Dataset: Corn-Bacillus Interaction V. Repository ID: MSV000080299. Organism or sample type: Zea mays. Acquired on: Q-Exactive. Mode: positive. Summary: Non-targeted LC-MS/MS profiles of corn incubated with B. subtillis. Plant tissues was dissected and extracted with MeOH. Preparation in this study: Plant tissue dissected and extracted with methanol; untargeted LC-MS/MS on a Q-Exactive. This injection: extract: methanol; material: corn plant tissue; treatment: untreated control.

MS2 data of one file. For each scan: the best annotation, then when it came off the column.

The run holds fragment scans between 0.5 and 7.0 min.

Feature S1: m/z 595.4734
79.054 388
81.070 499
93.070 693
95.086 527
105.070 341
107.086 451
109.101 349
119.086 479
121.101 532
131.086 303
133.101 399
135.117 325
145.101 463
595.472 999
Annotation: Ion formula C39H63O4+; adduct and structure open. Class: Glycerolipids. Elutes at 373 s.
Peaks:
- 79.054 = C6H7+
- 81.070 = C6H9+
- 93.070 = C7H9+
- 95.086 = C7H11+
- 105.070 = C8H9+
- 107.086 = C8H11+
- 109.101 = C8H13+
- 119.086 = C9H11+
- 131.086 = C10H11+
- 133.101 = C10H13+
- 135.117 = C10H15+
- 145.101 = C11H13+
- 595.472 = C39H63O4+ (precursor)

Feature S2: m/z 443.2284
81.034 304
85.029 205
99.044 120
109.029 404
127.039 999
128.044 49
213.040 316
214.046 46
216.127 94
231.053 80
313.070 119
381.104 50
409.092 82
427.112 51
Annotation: Ion formula C22H35O9+; adduct and structure open. Elutes at 183 s.
Peaks:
- 81.034 = C5H5O+
- 85.029 = C4H5O2+
- 99.044 = C5H7O2+
- 109.029 = C6H5O2+
- 127.039 = C6H7O3+
- 213.040 = C9H9O6+

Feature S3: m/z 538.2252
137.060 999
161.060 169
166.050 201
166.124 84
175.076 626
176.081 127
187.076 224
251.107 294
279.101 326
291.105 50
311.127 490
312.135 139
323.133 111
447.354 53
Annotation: Ion formula C26H36NO11+; adduct and structure open. Class: 2-arylbenzofuran flavonoids. Elutes at 159 s.
Peaks:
- 137.060 = C8H9O2+
- 161.060 = C10H9O2+
- 166.050 = C8H8NO3+
- 175.076 = C11H11O2+
- 187.076 = C12H11O2+
- 251.107 = C17H15O2+
- 279.101 = C18H15O3+
- 311.127 = C19H19O4+
- 312.135 = C19H20O4+•
- 323.133 = C13H23O9+

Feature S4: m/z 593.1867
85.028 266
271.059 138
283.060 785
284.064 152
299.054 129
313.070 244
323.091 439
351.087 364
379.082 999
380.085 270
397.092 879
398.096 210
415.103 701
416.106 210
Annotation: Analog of isovitexin 2''-O-rhamnoside (CC1OC(OC2C(c3c(O)cc4oc(-c5ccc(O)cc5)cc(=O)c4c3O)OC(CO)C(O)C2O)C(O)C(O)C1O); mass difference +14.0157, +CH2. Likely C28H32O14, observed as [M+H]+. The scaffold is a hypothesis. Elutes at 204 s.
Peaks:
- 85.028 = C4H5O2+
- 271.059 = C15H11O5+
- 283.060 = C16H11O5+
- 313.070 = C17H13O6+
- 323.091 = C19H15O5+
- 351.087 = C20H15O6+
- 397.092 = C21H17O8+
- 415.103 = C21H19O9+

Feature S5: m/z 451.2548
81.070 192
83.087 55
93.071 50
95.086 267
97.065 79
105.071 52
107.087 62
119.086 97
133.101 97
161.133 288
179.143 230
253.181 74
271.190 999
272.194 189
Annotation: C21H39O10+; most likely C21H38O10 as [M+H]+. No structure assigned. Elutes at 185 s.
Peaks:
- 81.070 = C6H9+
- 83.087 = C6H11+
- 93.071 = C7H9+
- 95.086 = C7H11+
- 97.065 = C6H9O+
- 119.086 = C9H11+
- 133.101 = C10H13+
- 161.133 = C12H17+
- 179.143 = C12H19O+
- 253.181 = C15H25O3+
- 271.190 = C15H27O4+

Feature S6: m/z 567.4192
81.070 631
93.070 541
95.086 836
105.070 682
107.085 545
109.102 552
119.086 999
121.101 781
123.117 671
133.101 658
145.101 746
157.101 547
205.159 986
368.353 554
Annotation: Ion formula C40H55O2+; adduct and structure open. Class: Prenol lipids. Elutes at 409 s.
Peaks:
- 81.070 = C6H9+
- 93.070 = C7H9+
- 95.086 = C7H11+
- 105.070 = C8H9+
- 107.085 = C8H11+
- 119.086 = C9H11+
- 123.117 = C9H15+
- 133.101 = C10H13+
- 145.101 = C11H13+
- 157.101 = C12H13+
- 205.159 = C14H21O+

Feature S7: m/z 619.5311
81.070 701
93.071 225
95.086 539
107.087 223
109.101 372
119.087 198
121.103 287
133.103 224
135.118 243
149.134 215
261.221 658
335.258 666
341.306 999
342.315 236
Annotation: C39H71O5+; most likely C39H70O5 as [M+H]+. No structure assigned. Class: Glycerolipids. Elutes at 416 s.
Peaks:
- 81.070 = C6H9+
- 93.071 = C7H9+
- 95.086 = C7H11+
- 109.101 = C8H13+
- 261.221 = C18H29O+
- 335.258 = C21H35O3+
- 341.306 = C21H41O3+

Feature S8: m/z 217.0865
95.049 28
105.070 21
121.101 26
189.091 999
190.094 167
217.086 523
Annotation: Ion formula C13H13O3+; adduct and structure open. Elutes at 234 s.
Peaks:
- 189.091 = C12H13O2+
- 217.086 = C13H13O3+ (precursor)

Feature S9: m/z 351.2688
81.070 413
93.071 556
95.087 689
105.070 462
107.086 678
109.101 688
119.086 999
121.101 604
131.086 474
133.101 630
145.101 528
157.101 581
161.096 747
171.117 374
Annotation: Ion formula C25H35O+; adduct and structure open. Class: Prenol lipids. Elutes at 361 s.
Peaks:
- 81.070 = C6H9+
- 93.071 = C7H9+
- 95.087 = C7H11+
- 105.070 = C8H9+
- 107.086 = C8H11+
- 109.101 = C8H13+
- 119.086 = C9H11+
- 131.086 = C10H11+
- 133.101 = C10H13+
- 145.101 = C11H13+
- 157.101 = C12H13+
- 161.096 = C11H13O+
- 171.117 = C13H15+

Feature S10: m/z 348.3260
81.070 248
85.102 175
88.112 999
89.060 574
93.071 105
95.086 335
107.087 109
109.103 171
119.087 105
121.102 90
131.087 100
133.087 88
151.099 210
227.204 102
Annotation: Ion formula C23H42NO+; adduct and structure open. Elutes at 344 s.
Peaks:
- 81.070 = C6H9+
- 85.102 = C6H13+
- 88.112 = C5H14N+
- 95.086 = C7H11+
- 151.099 = C9H13NO+•

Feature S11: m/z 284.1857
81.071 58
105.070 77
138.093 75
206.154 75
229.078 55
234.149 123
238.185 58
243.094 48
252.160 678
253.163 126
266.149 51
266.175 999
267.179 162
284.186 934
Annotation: Ion formula C15H26NO4+; adduct and structure open. Elutes at 191 s.
Peaks:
- 81.071 = C6H9+
- 105.070 = C8H9+
- 206.154 = C13H20NO+
- 234.149 = C14H20NO2+
- 252.160 = C14H22NO3+
- 266.175 = C15H24NO3+
- 284.186 = C15H26NO4+ (precursor)

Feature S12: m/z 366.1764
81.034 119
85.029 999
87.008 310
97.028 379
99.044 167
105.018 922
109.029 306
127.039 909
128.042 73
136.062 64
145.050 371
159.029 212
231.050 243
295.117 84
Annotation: C15H28NO9+; most likely C15H24O9 as [M+NH4]+. No structure assigned. Elutes at 162 s.
Peaks:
- 81.034 = C5H5O+
- 85.029 = C4H5O2+
- 87.008 = C3H3O3+
- 97.028 = C5H5O2+
- 99.044 = C5H7O2+
- 105.018 = C3H5O4+
- 109.029 = C6H5O2+
- 127.039 = C6H7O3+
- 145.050 = C6H9O4+
- 159.029 = C6H7O5+
- 295.117 = C15H19O6+
Possible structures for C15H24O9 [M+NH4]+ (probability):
- CCC=CCCOC1OC(COC(=O)CC(=O)O)C(O)C(O)C1O 0.43
- something else 0.57

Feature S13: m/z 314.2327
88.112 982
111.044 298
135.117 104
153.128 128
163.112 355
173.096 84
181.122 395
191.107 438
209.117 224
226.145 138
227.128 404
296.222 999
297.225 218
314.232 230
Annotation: Best ion formula, uncertain: C17H32NO4+. Elutes at 225 s.
Peaks:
- 88.112 = C5H14N+
- 111.044 = C6H7O2+
- 135.117 = C10H15+
- 153.128 = C10H17O+
- 163.112 = C11H15O+
- 181.122 = C11H17O2+
- 226.145 = C12H20NO3+
- 227.128 = C12H19O4+
- 296.222 = C17H30NO3+
- 314.232 = C17H32NO4+ (precursor)

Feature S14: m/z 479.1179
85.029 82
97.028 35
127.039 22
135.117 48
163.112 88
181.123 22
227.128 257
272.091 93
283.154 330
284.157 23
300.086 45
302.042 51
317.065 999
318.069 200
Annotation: Ion formula C22H23O12+; adduct and structure open. Class: Flavonoids. Elutes at 167 s.
Peaks:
- 85.029 = C4H5O2+
- 135.117 = C10H15+
- 163.112 = C11H15O+
- 317.065 = C16H13O7+

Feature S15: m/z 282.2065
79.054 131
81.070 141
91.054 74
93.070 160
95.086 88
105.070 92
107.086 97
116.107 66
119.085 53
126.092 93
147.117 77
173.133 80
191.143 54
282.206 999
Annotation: Ion formula C16H28NO3+; adduct and structure open. Elutes at 200 s.
Peaks:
- 79.054 = C6H7+
- 81.070 = C6H9+
- 91.054 = C7H7+
- 93.070 = C7H9+
- 95.086 = C7H11+
- 105.070 = C8H9+
- 107.086 = C8H11+
- 116.107 = C6H14NO+
- 119.085 = C9H11+
- 126.092 = C7H12NO+
- 147.117 = C11H15+
- 173.133 = C13H17+
- 191.143 = C13H19O+
- 282.206 = C16H28NO3+ (precursor)

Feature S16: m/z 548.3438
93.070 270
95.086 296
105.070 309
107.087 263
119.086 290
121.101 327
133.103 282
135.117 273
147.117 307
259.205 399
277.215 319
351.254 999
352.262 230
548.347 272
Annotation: Ion formula C27H50NO10+; adduct and structure open. Elutes at 273 s.
Peaks:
- 93.070 = C7H9+
- 95.086 = C7H11+
- 105.070 = C8H9+
- 119.086 = C9H11+
- 135.117 = C10H15+
- 147.117 = C11H15+
- 259.205 = C18H27O+
- 277.215 = C18H29O2+
- 351.254 = C21H35O4+
- 352.262 = C24H34NO+
- 548.347 = C27H50NO10+ (precursor)

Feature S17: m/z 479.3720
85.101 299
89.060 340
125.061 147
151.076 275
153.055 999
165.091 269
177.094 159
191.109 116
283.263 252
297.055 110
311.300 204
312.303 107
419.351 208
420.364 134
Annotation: C29H51O5+; most likely C29H50O5 as [M+H]+. No structure assigned. Elutes at 363 s.
Peaks:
- 85.101 = C6H13+
- 151.076 = C9H11O2+
- 153.055 = C8H9O3+
- 165.091 = C10H13O2+
- 283.263 = C18H35O2+
- 419.351 = C27H47O3+

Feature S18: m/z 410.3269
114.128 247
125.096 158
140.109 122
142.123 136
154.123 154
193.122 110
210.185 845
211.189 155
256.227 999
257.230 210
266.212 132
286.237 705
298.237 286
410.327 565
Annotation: C24H44NO4+; most likely C24H43NO4 as [M+H]+. No structure assigned. Elutes at 287 s.
Peaks:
- 114.128 = C7H16N+
- 125.096 = C8H13O+
- 142.123 = C8H16NO+
- 154.123 = C9H16NO+
- 193.122 = C12H17O2+
- 210.185 = C13H24NO+
- 256.227 = C15H30NO2+
- 266.212 = C16H28NO2+
- 286.237 = C16H32NO3+
- 298.237 = C17H32NO3+
- 410.327 = C24H44NO4+ (precursor)

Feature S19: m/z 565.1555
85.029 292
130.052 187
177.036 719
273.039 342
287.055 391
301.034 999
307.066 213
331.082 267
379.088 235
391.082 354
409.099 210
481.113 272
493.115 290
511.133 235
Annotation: C26H29O14+; most likely C26H28O14 as [M+H]+. No structure assigned. Elutes at 159 s.
Peaks:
- 85.029 = C4H5O2+
- 273.039 = C14H9O6+
- 287.055 = C15H11O6+
- 301.034 = C15H9O7+
- 307.066 = C11H15O10+
- 331.082 = C17H15O7+
- 379.088 = C14H19O12+
- 409.099 = C15H21O13+
- 481.113 = C25H21O10+
- 493.115 = C26H21O10+

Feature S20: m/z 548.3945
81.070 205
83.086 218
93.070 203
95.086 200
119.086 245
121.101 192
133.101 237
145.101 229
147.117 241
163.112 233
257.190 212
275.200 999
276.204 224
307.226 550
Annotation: Ion formula C32H54NO6+; adduct and structure open. Elutes at 344 s.
Peaks:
- 81.070 = C6H9+
- 83.086 = C6H11+
- 93.070 = C7H9+
- 95.086 = C7H11+
- 119.086 = C9H11+
- 133.101 = C10H13+
- 145.101 = C11H13+
- 147.117 = C11H15+
- 163.112 = C11H15O+
- 257.190 = C18H25O+
- 275.200 = C18H27O2+
- 307.226 = C19H31O3+

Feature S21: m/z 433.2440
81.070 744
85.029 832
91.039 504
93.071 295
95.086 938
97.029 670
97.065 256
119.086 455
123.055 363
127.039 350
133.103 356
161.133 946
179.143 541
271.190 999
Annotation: Ion formula C21H37O9+; adduct and structure open. Another ion of the same compound would help confirm this. Elutes at 185 s.
Peaks:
- 81.070 = C6H9+
- 85.029 = C4H5O2+
- 91.039 = C3H7O3+
- 95.086 = C7H11+
- 97.029 = C5H5O2+
- 97.065 = C6H9O+
- 119.086 = C9H11+
- 127.039 = C6H7O3+
- 161.133 = C12H17+
- 179.143 = C12H19O+
- 271.190 = C15H27O4+

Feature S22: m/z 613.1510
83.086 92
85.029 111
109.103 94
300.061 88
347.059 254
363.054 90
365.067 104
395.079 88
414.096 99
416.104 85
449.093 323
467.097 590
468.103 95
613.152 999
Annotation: C28H30NaO14+; most likely C28H30O14 as [M+Na]+. No structure assigned. Elutes at 189 s.
Peaks:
- 83.086 = C6H11+
- 85.029 = C4H5O2+
- 300.061 = C14H13NaO6+•
- 347.059 = C11H16NaO11+
- 363.054 = C11H16NaO12+
- 365.067 = C20H13O7+
- 395.079 = C12H20NaO13+
- 414.096 = C21H18O9+•
- 449.093 = C17H21O14+
- 613.152 = C28H30NaO14+ (precursor)

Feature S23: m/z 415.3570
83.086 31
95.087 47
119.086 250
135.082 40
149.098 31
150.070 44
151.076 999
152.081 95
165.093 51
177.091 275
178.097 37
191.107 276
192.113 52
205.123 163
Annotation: Ion formula C28H47O2+; adduct and structure open. Elutes at 381 s.
Peaks:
- 119.086 = C9H11+
- 151.076 = C9H11O2+
- 177.091 = C11H13O2+
- 191.107 = C12H15O2+
- 205.123 = C13H17O2+
Possible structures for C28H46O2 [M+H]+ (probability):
- CC(C)=CCCC(C)CCCC(C)CCCC1(C)CCc2cc(O)c(C)c(C)c2O1 0.23
- CC(=CCCC1(C)CCc2c(C)c(O)cc(C)c2O1)CCCC(C)CCCC(C)C 0.16
- CC(=CCC1=C(C)C(=O)C=C(C)C1=O)CCCC(C)CCCC(C)CCCC(C)C 0.03
- something else 0.58

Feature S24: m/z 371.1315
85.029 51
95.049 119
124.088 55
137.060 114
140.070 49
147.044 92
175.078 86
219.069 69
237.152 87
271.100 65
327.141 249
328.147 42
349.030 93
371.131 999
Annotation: C15H24NaO9+; most likely C15H24O9 as [M+Na]+. No structure assigned. Another ion of the same compound would help confirm this. Elutes at 163 s.
Peaks:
- 85.029 = C4H5O2+
- 95.049 = C6H7O+
- 137.060 = C8H9O2+
- 147.044 = C9H7O2+
- 327.141 = C14H24NaO7+
- 371.131 = C15H24NaO9+ (precursor)

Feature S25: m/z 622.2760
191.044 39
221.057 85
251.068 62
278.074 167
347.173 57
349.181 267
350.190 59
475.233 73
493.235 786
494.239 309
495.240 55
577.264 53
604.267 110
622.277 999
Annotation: Formula C32H34F3N7O3 ([M+H]+), rings plus double bonds: 18. No structure assigned. Elutes at 233 s.
Peaks:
- 347.173 = C20H22F3N2+
- 604.267 = C32H33F3N7O2+
- 622.277 = C32H35F3N7O3+ (precursor)

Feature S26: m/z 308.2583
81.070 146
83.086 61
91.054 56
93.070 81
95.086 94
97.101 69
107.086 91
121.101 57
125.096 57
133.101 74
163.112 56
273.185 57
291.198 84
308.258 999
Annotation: Ion formula C19H34NO2+; adduct and structure open. Elutes at 261 s.
Peaks:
- 81.070 = C6H9+
- 83.086 = C6H11+
- 91.054 = C7H7+
- 93.070 = C7H9+
- 95.086 = C7H11+
- 97.101 = C7H13+
- 107.086 = C8H11+
- 125.096 = C8H13O+
- 133.101 = C10H13+
- 163.112 = C11H15O+
- 308.258 = C19H34NO2+ (precursor)
